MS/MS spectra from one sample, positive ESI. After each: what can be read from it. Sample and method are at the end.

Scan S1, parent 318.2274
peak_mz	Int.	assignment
116.1073	999	C6H14NO+
98.0969	623	C6H12N+
318.2278	347	C16H32NO5+ precursor
243.1591	137	C13H23O4+
125.0963	61	C8H13O+
134.1176	43	C6H16NO2+
203.1275	35
97.1016	34
81.0705	27
300.2176	27
255.1222	26
283.1172	25
107.0859	24
223.0961	24
269.1013	22
Result: Likely formula C16H31NO5 ([M+H]+, ion C16H32NO5+). (p = 0.99). RT 5.9 min.

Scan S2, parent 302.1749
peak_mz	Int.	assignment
135.0805	999	C9H11O+
302.1754	535	C18H24NO3+ precursor
267.1390	107	C18H19O2+
107.0495	95	C7H7O+
168.1019	23
Result: Composition C18H24NO3+; not identified further. Class: Benzene and substituted derivatives. (p = 1.00). RT 5.9 min.

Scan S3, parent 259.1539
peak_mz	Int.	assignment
125.0963	999	C8H13O+
97.1017	754	C7H13+
259.1538	419	C13H23O5+ precursor
203.1277	370	C10H19O4+
189.1122	342
107.0859	296	C8H11+
135.0805	206	C9H11O+
171.1017	189
153.0910	166	C9H13O2+
83.0861	160	C6H11+
79.0548	106	C6H7+
93.0704	76	C7H9+
81.0705	71	C6H9+
157.1222	56	C9H17O2+
185.1173	43	C10H17O3+
109.1015	39
143.1068	37
111.0807	34
157.1015	28
117.0702	24
91.0548	22
83.0498	22
Result: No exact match. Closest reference: Diethyl 2-methyl-3-oxosuccinate, CCOC(=O)C(=O)C(C)C(=O)OCC ([M+H]+ 203.0914), shifted by +56.0626 (+C4H8). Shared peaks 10, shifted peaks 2. So [M+H]+ of C13H22O5. The formula is firmer than the structure. RT 6.4 min.

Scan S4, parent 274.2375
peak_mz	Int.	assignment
274.2378	999	C15H32NO3+ precursor
256.2270	682	C15H30NO2+
224.2009	219	C14H26NO+
256.1917	49
83.0861	24
210.1851	20
242.2116	15
Result: Likely formula C15H31NO3 ([M+H]+, ion C15H32NO3+). Class: Fatty Acyls. (p = 0.94). RT 6.4 min.
Structure candidates for C15H31NO3 [M+H]+, most likely first: O=C(O)CCCCCCCCCCCNCCCO (in silico) (0.21) | other (0.79)

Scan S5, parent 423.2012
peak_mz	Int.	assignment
157.1011	999	C12H13+
161.0962	988	C11H13O+
406.1953	956
373.1638	884
119.0856	878	C9H11+
327.1594	877	C20H23O4+
145.1011	868	C11H13+
267.1391	860
109.0648	842	C7H9O+
107.0862	829	C8H11+
135.0804	814	C9H11O+
281.1536	812	C19H21O2+
229.1225	811	C15H17O2+
285.1488	806	C18H21O3+
387.1814	797	C22H27O6+
215.1059	794
345.1702	792	C20H25O5+
133.1013	789	C10H13+
257.1543	772	C17H21O2+
211.1123	764	C15H15O+
173.0951	759
197.1326	753	C15H17+
Result: Likely formula C22H30O8 ([M+H]+, ion C22H31O8+). (p = 0.92). RT 7.6 min.

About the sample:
Source given for the study: environmental samples
MS platform: Q Exactive
Preparation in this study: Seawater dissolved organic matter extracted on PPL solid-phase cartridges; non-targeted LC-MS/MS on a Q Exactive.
Extract: PPL solid-phase extraction
Material: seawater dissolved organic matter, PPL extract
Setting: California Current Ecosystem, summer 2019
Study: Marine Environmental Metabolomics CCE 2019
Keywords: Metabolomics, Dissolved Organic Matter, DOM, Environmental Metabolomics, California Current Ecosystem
